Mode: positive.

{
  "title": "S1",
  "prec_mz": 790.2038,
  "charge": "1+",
  "ms2": [[177.055, 100, "C10H9O3+"], [145.028, 18, "C9H5O2+"], [409.073, 17], [178.057, 12], [233.023, 6], [387.093, 5], [404.128, 2], [117.030, 2], [410.092, 2], [199.039, 2]]
}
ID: Likely formula C16H18O11 ([2M+NH4]+, ion C32H40NO22+). Another ion of the same compound would help confirm this. Estimated probability 0.92. Retention time: 88 s.

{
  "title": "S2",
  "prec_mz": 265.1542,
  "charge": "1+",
  "ms2": [[177.054, 100, "C10H9O3+ feruloyl acylium"], [265.154, 72, "C14H21N2O3+ precursor"], [145.027, 25, "C9H5O2+"], [178.056, 12], [89.088, 3], [134.035, 3], [117.035, 3], [248.130, 3], [149.063, 3], [249.104, 2]]
}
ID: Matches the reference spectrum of Feruloylputrescine. Formula C14H20N2O3, ion [M+H]+, structure COc1cc(C=CC(=O)NCCCCN)ccc1O. Belongs to Phenylpropanoids and polyketides / Cinnamic acids and derivatives. Retention time: 90 s.

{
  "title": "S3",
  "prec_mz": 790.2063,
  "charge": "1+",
  "ms2": [[177.054, 100, "C10H9O3+"], [145.029, 17, "C9H5O2+"], [409.071, 13], [178.057, 10], [233.018, 6], [404.115, 5], [149.059, 5, "C9H9O2+"], [388.093, 5], [387.088, 5], [147.047, 4]]
}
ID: Likely formula C16H18O11 ([2M+NH4]+, ion C32H40NO22+). Another ion of the same compound would help confirm this. Estimated probability 0.91. Retention time: 90 s.

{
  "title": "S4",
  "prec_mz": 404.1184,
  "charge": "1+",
  "ms2": [[177.055, 100, "C10H9O3+"], [178.055, 17], [149.060, 10, "C9H9O2+"], [402.144, 7], [385.207, 7], [207.078, 7, "C15H11O+"], [207.144, 6], [252.046, 6], [145.026, 6, "C9H5O2+"], [225.073, 5, "C11H13O5+"]]
}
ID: The ion is C16H22NO11+. Another ion of the same compound would help confirm this. Estimated probability 0.93. Retention time: 105 s.

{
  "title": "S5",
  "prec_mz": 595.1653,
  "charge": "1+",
  "ms2": [[595.164, 100, "C27H31O15+ precursor"], [577.156, 84, "C27H29O14+ (loss of H2O)"], [457.112, 59, "C23H21O10+"], [325.070, 45, "C18H13O6+"], [475.125, 43, "C23H23O11+"], [295.063, 33, "C10H15O10+"], [337.068, 26, "C19H13O6+"], [379.086, 25, "C14H19O12+"], [409.092, 24, "C15H21O13+"], [481.109, 23, "C25H21O10+"]]
}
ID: C27H30O15, [M+H]+: Vicenin 2 or an isomer (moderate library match). O=c1cc(-c2ccc(O)cc2)oc2c(C3OC(CO)C(O)C(O)C3O)c(O)c(C3OC(CO)C(O)C(O)C3O)c(O)c12 Alternative with the same formula: 5,7-dihydroxy-3-(4-hydroxyphenyl)-6,8-bis[3,4,5-trihydroxy-6-(hydroxymethyl)oxan-2-yl]chromen-4-one (O=c1c(-c2ccc(O)cc2)coc2c(C3OC(CO)C(O)C(O)C3O)c(O)c(C3OC(CO)C(O)C(O)C3O)c(O)c12). Belongs to Phenylpropanoids and polyketides > Flavonoids. Retention time: 108 s.

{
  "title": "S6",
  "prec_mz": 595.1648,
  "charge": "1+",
  "ms2": [[595.166, 100, "C27H31O15+ precursor"], [577.154, 90, "C27H29O14+ (loss of H2O)"], [325.071, 48, "C18H13O6+"], [457.109, 39, "C23H21O10+"], [475.120, 39, "C23H23O11+"], [559.142, 34, "C27H27O13+ (loss of 2 H2O)"], [355.082, 25, "C19H15O7+"], [337.069, 25, "C19H13O6+"], [409.093, 21, "C15H21O13+"], [578.157, 21]]
}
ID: C27H30O15, [M+H]+: Vicenin 2 or an isomer (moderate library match). O=c1cc(-c2ccc(O)cc2)oc2c(C3OC(CO)C(O)C(O)C3O)c(O)c(C3OC(CO)C(O)C(O)C3O)c(O)c12. Class: Phenylpropanoids and polyketides > Flavonoids. Retention time: 109 s.

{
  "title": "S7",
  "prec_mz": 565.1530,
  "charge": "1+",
  "ms2": [[313.070, 100, "C17H13O6+"], [433.112, 94, "C21H21O10+"], [283.059, 50, "C16H11O5+"], [177.055, 21], [291.032, 19], [379.082, 19, "C14H19O12+"], [415.102, 18, "C21H19O9+"], [337.068, 16, "C19H13O6+"], [145.029, 15, "C9H5O2+"], [284.066, 14]]
}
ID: [M+H]+ of C26H28O14. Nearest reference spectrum Isovitexin 2''-O-arabinoside, O=c1cc(-c2ccc(O)cc2)oc2cc(O)c(C3OC(CO)C(O)C(O)C3OC3OCC(O)C(O)C3O)c(O)c12; the fit is partial, so an isomer is as likely. Alternative with the same formula: O=c1c(-c2ccc(O)cc2)coc2c(C3OC(CO)C(O)C(OC4OCC(O)C(O)C4O)C3O)c(O)cc(O)c12. Compound class: Flavonoids. Retention time: 117 s.

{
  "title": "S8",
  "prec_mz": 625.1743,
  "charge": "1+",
  "ms2": [[625.173, 100, "C28H33O16+ precursor"], [607.165, 73, "C28H31O15+ (loss of H2O)"], [355.082, 70, "C19H15O7+"], [409.088, 60], [367.079, 51, "C20H15O7+"], [325.069, 45, "C18H13O6+"], [385.091, 44, "C20H17O8+"], [379.081, 34], [337.071, 33, "C19H13O6+"], [487.124, 32]]
}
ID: The ion is C28H33O16+. Estimated probability 1.00. Retention time: 118 s.

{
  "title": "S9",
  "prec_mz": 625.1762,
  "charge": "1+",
  "ms2": [[625.177, 100, "C28H33O16+ precursor"], [607.165, 66, "C28H31O15+ (loss of H2O)"], [355.082, 45], [367.080, 37, "C20H15O7+"], [487.121, 24, "C24H23O11+"], [325.068, 24, "C18H13O6+"], [439.099, 23], [409.093, 20, "C15H21O13+"], [608.168, 19], [571.143, 14, "C28H27O13+ (loss of 3 H2O)"]]
}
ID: The ion is C28H33O16+. Estimated probability 1.00. Retention time: 119 s.

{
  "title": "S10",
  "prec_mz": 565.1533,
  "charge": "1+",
  "ms2": [[433.112, 100, "C21H21O10+"], [313.068, 62, "C17H13O6+"], [283.060, 55, "C16H11O5+"], [565.153, 50, "C26H29O14+ precursor"], [337.072, 38, "C19H13O6+"], [397.091, 24, "C21H17O8+"], [367.077, 19, "C20H15O7+"], [177.054, 17], [323.092, 17, "C19H15O5+"], [380.084, 15]]
}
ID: Level 3: C26H28O14 | [M+H]+ | Isovitexin 2''-O-arabinoside or isomer | O=c1cc(-c2ccc(O)cc2)oc2cc(O)c(C3OC(CO)C(O)C(O)C3OC3OCC(O)C(O)C3O)c(O)c12 The isomer O=c1c(-c2ccc(O)cc2)coc2c(C3OC(CO)C(O)C(OC4OCC(O)C(O)C4O)C3O)c(O)cc(O)c12 fits about as well. Belongs to Phenylpropanoids and polyketides > Flavonoids. Retention time: 119 s.

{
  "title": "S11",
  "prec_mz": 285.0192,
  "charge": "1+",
  "ms2": [[156.009, 100], [285.018, 28, "C10H10ClN4O2S+ precursor"], [92.049, 19, "C6H6N+"], [227.086, 14], [187.093, 13], [108.045, 13, "C6H6NO+"], [268.222, 13], [177.059, 12], [259.011, 12], [185.901, 11]]
}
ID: [M+H]+ of C10H9ClN4O2S: Sulfachloropyridazine, Nc1ccc(S(=O)(=O)Nc2ccc(Cl)nn2)cc1, or an isomer much like it. Class: Benzene and substituted derivatives. Estimated probability 0.94. Retention time: 119 s.
Possible structures for C10H9ClN4O2S [M+H]+ (probability): Sulfachloropyridazine, Nc1ccc(S(=O)(=O)Nc2ccc(Cl)nn2)cc1 0.43; Sulfaclozine, Nc1ccc(S(=O)(=O)Nc2cncc(Cl)n2)cc1 0.31; sulfachlorpyrazine, Nc1ccc(S(=O)(=O)Nc2cnc(Cl)cn2)cc1 0.05; not listed 0.21

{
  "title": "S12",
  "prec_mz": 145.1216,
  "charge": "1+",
  "ms2": [[109.100, 100, "C8H13+ (loss of 2 H2O)"], [127.111, 41, "C8H15O+ (loss of H2O)"], [145.120, 16], [110.109, 12], [81.067, 5], [110.894, 3], [127.034, 3]]
}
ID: Likely formula C8H16O2 ([M+H]+, ion C8H17O2+). Estimated probability 0.85. Retention time: 135 s.
Possible structures for C8H16O2 [M+H]+ (probability): Tetrahydro-2,5-dimethyl-2H-pyranmethanol, CC1CCC(C)(CO)OC1 0.13; not listed 0.87

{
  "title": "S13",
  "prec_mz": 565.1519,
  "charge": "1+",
  "ms2": [[313.069, 100, "C17H13O6+"], [433.111, 92, "C21H21O10+"], [565.152, 67, "C26H29O14+ precursor"], [283.058, 48, "C16H11O5+"], [415.102, 26, "C21H19O9+"], [337.070, 24, "C19H13O6+"], [314.071, 22], [284.064, 20], [379.078, 20], [397.090, 19, "C21H17O8+"]]
}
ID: Likely formula C26H28O14 ([M+H]+, ion C26H29O14+). Estimated probability 0.95. Retention time: 135 s.
Possible structures for C26H28O14 [M+H]+ (probability): O=c1cc(-c2ccc(O)cc2)oc2c(C3OC(CO)C(O)C(O)C3OC3OCC(O)C(O)C3O)c(O)cc(O)c12 0.34; Isovitexin 2''-O-arabinoside, O=c1cc(-c2ccc(O)cc2)oc2cc(O)c(C3OC(CO)C(O)C(O)C3OC3OCC(O)C(O)C3O)c(O)c12 0.13; not listed 0.53

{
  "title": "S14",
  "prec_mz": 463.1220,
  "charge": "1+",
  "ms2": [[463.120, 100, "C22H23O11+ precursor"], [343.080, 86, "C18H15O7+"], [427.101, 20, "C22H19O9+ (loss of 2 H2O)"], [445.112, 19, "C22H21O10+ (loss of H2O)"], [313.066, 18], [373.084, 17], [409.090, 12, "C22H17O8+ (loss of 3 H2O)"], [325.071, 11, "C18H13O6+"], [311.149, 10], [397.089, 10, "C21H17O8+ (loss of CH6O3)"]]
}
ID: The ion is C22H23O11+. Class: Flavonoids. Estimated probability 1.00. Retention time: 149 s.

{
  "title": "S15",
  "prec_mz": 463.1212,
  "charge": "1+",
  "ms2": [[463.120, 100, "C22H23O11+ precursor"], [343.079, 27, "C18H15O7+"], [445.110, 12, "C22H21O10+ (loss of H2O)"], [313.068, 11, "C17H13O6+"], [427.098, 8, "C22H19O9+ (loss of 2 H2O)"], [328.054, 7], [314.073, 6], [409.088, 6, "C22H17O8+ (loss of 3 H2O)"], [298.048, 4], [353.099, 3, "C20H17O6+"]]
}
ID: The ion is C22H23O11+. Class: Flavonoids. Estimated probability 1.00. Retention time: 151 s.

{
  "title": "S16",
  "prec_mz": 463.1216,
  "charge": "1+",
  "ms2": [[463.121, 100, "C22H23O11+ precursor"], [343.079, 49, "C18H15O7+"], [445.113, 32, "C22H21O10+ (loss of H2O)"], [313.070, 29, "C17H13O6+"], [367.082, 16, "C20H15O7+ (loss of C2H8O4)"], [427.100, 16, "C22H19O9+ (loss of 2 H2O)"], [397.086, 15], [314.076, 9], [409.092, 8, "C22H17O8+ (loss of 3 H2O)"], [353.105, 6]]
}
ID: The ion is C22H23O11+. Class: Flavonoids. May be an in-source fragment. Estimated probability 1.00. Retention time: 152 s.

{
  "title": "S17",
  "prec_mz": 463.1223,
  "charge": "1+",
  "ms2": [[343.080, 100, "C18H15O7+"], [463.121, 82, "C22H23O11+ precursor"], [313.072, 62, "C17H13O6+"], [445.106, 43], [353.102, 26, "C20H17O6+"], [314.074, 24], [427.102, 21, "C22H19O9+ (loss of 2 H2O)"], [367.086, 21], [298.045, 16], [328.065, 15]]
}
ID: The ion is C22H23O11+. Class: Flavonoids. May be an in-source fragment. Estimated probability 1.00. Retention time: 153 s.

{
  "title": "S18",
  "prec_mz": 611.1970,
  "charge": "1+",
  "ms2": [[303.086, 100, "C16H15O6+"], [465.136, 20, "C22H25O11+"], [304.088, 16], [449.145, 15, "C22H25O10+"], [153.018, 14, "C7H5O4+"], [85.027, 12, "C4H5O2+"], [129.054, 11, "C6H9O3+"], [177.054, 11, "C10H9O3+"], [147.065, 8, "C6H11O4+"], [301.071, 8]]
}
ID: [M+H]+ of Hesperidin (C28H34O15); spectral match. C1(O)C(C)OC(OCC2OC(Oc3cc(O)c4c(c3)OC(c3ccc(OC)c(O)c3)CC4=O)C(O)C(O)C2O)C(O)C1O Regioisomers cannot be ruled out by MS2. Belongs to Phenylpropanoids and polyketides / Flavonoids. Retention time: 154 s.

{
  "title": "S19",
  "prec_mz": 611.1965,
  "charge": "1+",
  "ms2": [[303.086, 100, "C16H15O6+"], [465.138, 23, "C22H25O11+"], [304.089, 15], [449.143, 14, "C22H25O10+"], [177.055, 10, "C10H9O3+"], [85.027, 10, "C4H5O2+"], [129.054, 9, "C6H9O3+"], [147.065, 9, "C6H11O4+"], [153.017, 8, "C7H5O4+"], [301.068, 7]]
}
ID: C28H34O15, seen as [M+H]+. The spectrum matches Hesperidin, COc1ccc(C2CC(=O)c3c(O)cc(OC4OC(COC5OC(C)C(O)C(O)C5O)C(O)C(O)C4O)cc3O2)cc1O (MSI level 2). Stereochemistry is not determined. (Phenylpropanoids and polyketides / Flavonoids). Retention time: 155 s.

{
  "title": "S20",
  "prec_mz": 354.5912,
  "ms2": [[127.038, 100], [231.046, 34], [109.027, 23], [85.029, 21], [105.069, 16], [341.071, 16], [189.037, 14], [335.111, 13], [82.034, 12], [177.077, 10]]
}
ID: Unknown. Retention time: 155 s.

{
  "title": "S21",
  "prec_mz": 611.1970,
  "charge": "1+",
  "ms2": [[303.086, 100, "C16H15O6+"], [465.137, 24, "C22H25O11+"], [304.090, 18], [449.144, 13, "C22H25O10+"], [153.018, 12, "C7H5O4+"], [129.054, 11, "C6H9O3+"], [147.065, 10, "C6H11O4+"], [431.132, 10, "C22H23O9+"], [177.055, 10, "C10H9O3+"], [85.027, 7, "C4H5O2+"]]
}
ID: [M+H]+, C28H34O15, c1(OC)ccc(C2CC(=O)c3c(O)cc(OC4OC(COC5OC(C)C(O)C(O)C5O)C(O)C(O)C4O)cc3O2)cc1O, Hesperidin [level 2] Isomers are not excluded. Belongs to Phenylpropanoids and polyketides > Flavonoids. Retention time: 156 s.

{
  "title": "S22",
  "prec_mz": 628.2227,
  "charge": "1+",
  "ms2": [[303.087, 100, "C16H15O6+"], [317.066, 65, "C16H13O7+"], [449.145, 28], [153.017, 23, "C7H5O4+"], [465.134, 19, "C22H25O11+"], [304.084, 15, "C8H18NO11+"], [177.056, 12], [476.119, 10], [129.054, 9, "C6H9O3+"], [318.066, 9]]
}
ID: The ion is C28H38NO15+. Estimated probability 1.00. Retention time: 158 s.

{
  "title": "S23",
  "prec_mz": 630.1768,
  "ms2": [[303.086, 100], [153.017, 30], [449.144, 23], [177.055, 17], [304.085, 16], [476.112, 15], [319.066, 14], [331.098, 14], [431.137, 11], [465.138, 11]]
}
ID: Unknown. Retention time: 161 s.

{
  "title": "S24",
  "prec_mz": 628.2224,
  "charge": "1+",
  "ms2": [[303.086, 100, "C16H15O6+"], [317.064, 87, "C16H13O7+"], [465.135, 27, "C22H25O11+"], [449.141, 25, "C22H25O10+"], [476.114, 21], [177.057, 18], [304.091, 18], [153.018, 17, "C7H5O4+"], [318.066, 11], [479.119, 11, "C22H23O12+"]]
}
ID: [M+NH4]+ of C28H34O15: Hesperidin, COc1ccc(C2CC(=O)c3c(O)cc(OC4OC(COC5OC(C)C(O)C(O)C5O)C(O)C(O)C4O)cc3O2)cc1O, or an isomer much like it. Class: Flavonoids. Estimated probability 0.97. Retention time: 162 s.
Possible structures for C28H34O15 [M+NH4]+ (probability): Hesperidin, COc1ccc(C2CC(=O)c3c(O)cc(OC4OC(COC5OC(C)C(O)C(O)C5O)C(O)C(O)C4O)cc3O2)cc1O 0.35; Neohesperidin, COc1ccc(C2CC(=O)c3c(O)cc(OC4OC(CO)C(O)C(O)C4OC4OC(C)C(O)C(O)C4O)cc3O2)cc1O 0.12; Clematin, COc1cc(C2CC(=O)c3c(O)cc(OC4OC(COC5OC(C)C(O)C(O)C5O)C(O)C(O)C4O)cc3O2)ccc1O 0.04; not listed 0.49

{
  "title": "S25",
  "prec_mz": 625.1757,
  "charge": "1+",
  "ms2": [[317.063, 100, "C16H13O7+"], [303.085, 96, "C16H15O6+"], [177.055, 28, "C10H9O3+"], [449.142, 28, "C22H25O10+"], [85.026, 26], [153.019, 25, "C7H5O4+"], [318.067, 21], [147.061, 19], [465.128, 19], [479.107, 14]]
}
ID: The ion is C28H33O16+. Estimated probability 0.97. Retention time: 162 s.

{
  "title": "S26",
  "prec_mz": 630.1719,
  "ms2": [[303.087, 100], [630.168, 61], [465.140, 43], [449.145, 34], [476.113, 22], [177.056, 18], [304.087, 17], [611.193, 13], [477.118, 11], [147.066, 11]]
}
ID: No annotation. Retention time: 164 s.

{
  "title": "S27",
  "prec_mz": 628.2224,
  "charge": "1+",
  "ms2": [[303.086, 100, "C16H15O6+"], [449.144, 23], [611.199, 17, "C28H35O15+ (loss of NH3)"], [304.090, 16], [177.053, 16, "C10H9O3+"], [476.116, 13], [195.029, 12, "C9H7O5+"], [465.140, 11], [153.017, 11, "C7H5O4+"], [129.054, 11, "C6H9O3+"]]
}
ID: [M+NH4]+ of C28H34O15: Hesperidin, COc1ccc(C2CC(=O)c3c(O)cc(OC4OC(COC5OC(C)C(O)C(O)C5O)C(O)C(O)C4O)cc3O2)cc1O, or an isomer much like it. Estimated probability 0.95. Retention time: 164 s.
Possible structures for C28H34O15 [M+NH4]+ (probability): Hesperidin, COc1ccc(C2CC(=O)c3c(O)cc(OC4OC(COC5OC(C)C(O)C(O)C5O)C(O)C(O)C4O)cc3O2)cc1O 0.35; Neohesperidin, COc1ccc(C2CC(=O)c3c(O)cc(OC4OC(CO)C(O)C(O)C4OC4OC(C)C(O)C(O)C4O)cc3O2)cc1O 0.11; Clematin, COc1cc(C2CC(=O)c3c(O)cc(OC4OC(COC5OC(C)C(O)C(O)C5O)C(O)C(O)C4O)cc3O2)ccc1O 0.04; not listed 0.50

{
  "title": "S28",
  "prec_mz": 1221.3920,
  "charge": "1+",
  "ms2": [[303.086, 100, "C16H15O6+"], [301.070, 36, "C16H13O6+"], [611.194, 31], [609.184, 25], [449.143, 21, "C22H25O10+"], [465.141, 19], [304.090, 14], [463.122, 12, "C22H23O11+"], [612.197, 11], [431.135, 9]]
}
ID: The ion is C56H69O30+. Class: Flavonoids. Estimated probability 1.00. Retention time: 164 s.
Possible structures for C28H34O15 [2M+H]+ (probability): Hesperidin, COc1ccc(C2CC(=O)c3c(O)cc(OC4OC(COC5OC(C)C(O)C(O)C5O)C(O)C(O)C4O)cc3O2)cc1O 0.30; Neohesperidin, COc1ccc(C2CC(=O)c3c(O)cc(OC4OC(CO)C(O)C(O)C4OC4OC(C)C(O)C(O)C4O)cc3O2)cc1O 0.15; Clematin, COc1cc(C2CC(=O)c3c(O)cc(OC4OC(COC5OC(C)C(O)C(O)C5O)C(O)C(O)C4O)cc3O2)ccc1O 0.04; not listed 0.51

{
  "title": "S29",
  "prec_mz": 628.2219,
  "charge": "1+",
  "ms2": [[303.087, 100, "C16H15O6+"], [177.054, 45, "C10H9O3+"], [465.140, 25], [85.026, 22], [476.113, 22], [304.089, 21], [449.142, 19, "C22H25O10+"], [153.017, 17, "C7H5O4+"], [301.068, 15, "C16H13O6+"], [377.056, 12, "C10H17O15+"]]
}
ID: The ion is C28H38NO15+. Estimated probability 1.00. Retention time: 165 s.

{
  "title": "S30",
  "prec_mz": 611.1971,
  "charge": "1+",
  "ms2": [[303.086, 100, "C16H15O6+"], [465.139, 21, "C22H25O11+"], [301.070, 20], [304.090, 14], [449.144, 13, "C22H25O10+"], [129.054, 12, "C6H9O3+"], [147.065, 12, "C6H11O4+"], [463.123, 12], [153.018, 11, "C7H5O4+"], [85.027, 10, "C4H5O2+"]]
}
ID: Formula C28H34O15, ion [M+H]+. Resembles Hesperidin (COc1ccc(C2CC(=O)c3c(O)cc(OC4OC(COC5OC(C)C(O)C(O)C5O)C(O)C(O)C4O)cc3O2)cc1O) but not peak for peak; possibly an isomer. The isomer Neohesperidin (COc1ccc(C2CC(=O)c3c(O)cc(OC4OC(CO)C(O)C(O)C4OC4OC(C)C(O)C(O)C4O)cc3O2)cc1O) fits about as well. (Phenylpropanoids and polyketides > Flavonoids) Possibly an in-source product of S27. Retention time: 166 s.

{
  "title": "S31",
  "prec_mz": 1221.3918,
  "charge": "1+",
  "ms2": [[303.086, 100, "C16H15O6+"], [611.198, 28], [449.145, 24], [465.139, 19], [304.090, 18], [301.070, 10, "C16H13O6+"], [431.133, 9, "C22H23O9+"], [345.097, 8, "C18H17O7+"], [612.199, 8], [177.054, 8, "C10H9O3+"]]
}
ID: The ion is C56H69O30+. Class: Flavonoids. Estimated probability 1.00. Retention time: 166 s.
Possible structures for C28H34O15 [2M+H]+ (probability): Hesperidin, COc1ccc(C2CC(=O)c3c(O)cc(OC4OC(COC5OC(C)C(O)C(O)C5O)C(O)C(O)C4O)cc3O2)cc1O 0.30; Neohesperidin, COc1ccc(C2CC(=O)c3c(O)cc(OC4OC(CO)C(O)C(O)C4OC4OC(C)C(O)C(O)C4O)cc3O2)cc1O 0.15; Clematin, COc1cc(C2CC(=O)c3c(O)cc(OC4OC(COC5OC(C)C(O)C(O)C5O)C(O)C(O)C4O)cc3O2)ccc1O 0.04; not listed 0.51

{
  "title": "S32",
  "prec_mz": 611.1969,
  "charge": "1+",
  "ms2": [[303.086, 100, "C16H15O6+"], [465.138, 22, "C22H25O11+"], [304.090, 15], [129.054, 13, "C6H9O3+"], [301.070, 12], [449.144, 12, "C22H25O10+"], [147.065, 11, "C6H11O4+"], [153.018, 11, "C7H5O4+"], [85.027, 10, "C4H5O2+"], [177.054, 8, "C10H9O3+"]]
}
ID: C28H34O15, [M+H]+: Hesperidin or an isomer (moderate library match). C1(OCC2OC(Oc3cc(O)c4c(c3)OC(c3ccc(OC)c(O)c3)CC4=O)C(O)C(O)C2O)OC(C)C(O)C(O)C1O Could also be Neohesperidin (COc1ccc(C2CC(=O)c3c(O)cc(OC4OC(CO)C(O)C(O)C4OC4OC(C)C(O)C(O)C4O)cc3O2)cc1O). (Flavonoids) Possibly an in-source product of S27. Retention time: 167 s.

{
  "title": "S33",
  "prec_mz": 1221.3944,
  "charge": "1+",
  "ms2": [[303.086, 100, "C16H15O6+"], [611.198, 32], [449.143, 29, "C22H25O10+"], [465.139, 21, "C22H25O11+"], [304.089, 17], [431.134, 9], [301.072, 9, "C16H13O6+"], [177.054, 8, "C10H9O3+"], [345.097, 8, "C18H17O7+"], [612.200, 8]]
}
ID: The ion is C56H69O30+. Class: Flavonoids. Estimated probability 1.00. Retention time: 167 s.
Possible structures for C28H34O15 [2M+H]+ (probability): Hesperidin, COc1ccc(C2CC(=O)c3c(O)cc(OC4OC(COC5OC(C)C(O)C(O)C5O)C(O)C(O)C4O)cc3O2)cc1O 0.30; Neohesperidin, COc1ccc(C2CC(=O)c3c(O)cc(OC4OC(CO)C(O)C(O)C4OC4OC(C)C(O)C(O)C4O)cc3O2)cc1O 0.15; Clematin, COc1cc(C2CC(=O)c3c(O)cc(OC4OC(COC5OC(C)C(O)C(O)C5O)C(O)C(O)C4O)cc3O2)ccc1O 0.04; not listed 0.51

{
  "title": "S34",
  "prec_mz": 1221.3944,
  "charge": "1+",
  "ms2": [[303.086, 100, "C16H15O6+"], [301.070, 78, "C16H13O6+"], [609.181, 34], [611.196, 33], [449.144, 29], [463.123, 27, "C22H23O11+"], [465.145, 17], [304.090, 15], [431.133, 15, "C22H23O9+"], [464.128, 13]]
}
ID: The ion is C56H69O30+. Class: Flavonoids. Estimated probability 1.00. Retention time: 168 s.
Possible structures for C28H34O15 [2M+H]+ (probability): Hesperidin, COc1ccc(C2CC(=O)c3c(O)cc(OC4OC(COC5OC(C)C(O)C(O)C5O)C(O)C(O)C4O)cc3O2)cc1O 0.30; Neohesperidin, COc1ccc(C2CC(=O)c3c(O)cc(OC4OC(CO)C(O)C(O)C4OC4OC(C)C(O)C(O)C4O)cc3O2)cc1O 0.15; Clematin, COc1cc(C2CC(=O)c3c(O)cc(OC4OC(COC5OC(C)C(O)C(O)C5O)C(O)C(O)C4O)cc3O2)ccc1O 0.04; not listed 0.51

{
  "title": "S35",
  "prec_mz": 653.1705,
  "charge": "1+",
  "ms2": [[347.075, 100, "C17H15O8+"], [348.080, 28], [332.051, 20], [127.040, 11], [145.048, 9, "C6H9O4+"], [333.056, 6], [301.030, 5], [345.101, 5, "C11H21O12+"], [273.040, 4, "C14H9O6+"], [149.047, 4]]
}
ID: Likely formula C29H32O17 ([M+H]+, ion C29H33O17+). Estimated probability 0.94. Retention time: 172 s.
Possible structures for C29H32O17 [M+H]+ (probability): COc1cc(-c2oc3c(OC)c(O)cc(O)c3c(=O)c2OC2OC(COC(=O)CC(C)(O)CC(=O)O)C(O)C(O)C2O)ccc1O 0.29; COc1cc(-c2oc3cc(O)c(OC)c(O)c3c(=O)c2OC2OC(COC(=O)CC(C)(O)CC(=O)O)C(O)C(O)C2O)ccc1O (in silico) 0.07; not listed 0.64

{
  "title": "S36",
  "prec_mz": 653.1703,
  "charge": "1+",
  "ms2": [[347.073, 100, "C17H15O8+"], [348.080, 16], [332.050, 13], [127.039, 10, "C6H7O3+"], [333.060, 6, "C16H13O8+"], [349.079, 6], [301.030, 5], [169.048, 5, "C8H9O4+"], [97.028, 4, "C5H5O2+"], [315.049, 4, "C16H11O7+"]]
}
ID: The ion is C29H33O17+. Estimated probability 1.00. Retention time: 174 s.

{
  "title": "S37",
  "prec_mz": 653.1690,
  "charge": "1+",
  "ms2": [[347.075, 100, "C17H15O8+"], [332.051, 17], [348.078, 14], [127.038, 7, "C6H7O3+"], [223.132, 7, "C13H19O3+"], [333.057, 6, "C16H13O8+"], [289.031, 4, "C14H9O7+"], [349.078, 3], [317.030, 3], [205.132, 3]]
}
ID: The ion is C29H33O17+. Estimated probability 1.00. Retention time: 175 s.

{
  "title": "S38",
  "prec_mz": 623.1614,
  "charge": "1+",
  "ms2": [[317.064, 100, "C16H13O7+"], [318.068, 15], [302.044, 12], [623.160, 12, "C28H31O16+ precursor"], [618.969, 8], [127.041, 8], [281.261, 8], [161.128, 8], [303.083, 8, "C16H15O6+"], [353.143, 8]]
}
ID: The ion is C28H31O16+. Estimated probability 0.97. Retention time: 175 s.

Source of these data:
Species: Citrus sinensis
Mass spectrometer: maXis 4G
Extract: ethanol (100%)
Material: leaf
Study: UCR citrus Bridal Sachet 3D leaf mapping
Tags: citrus, orange, HLB, greening, leaf
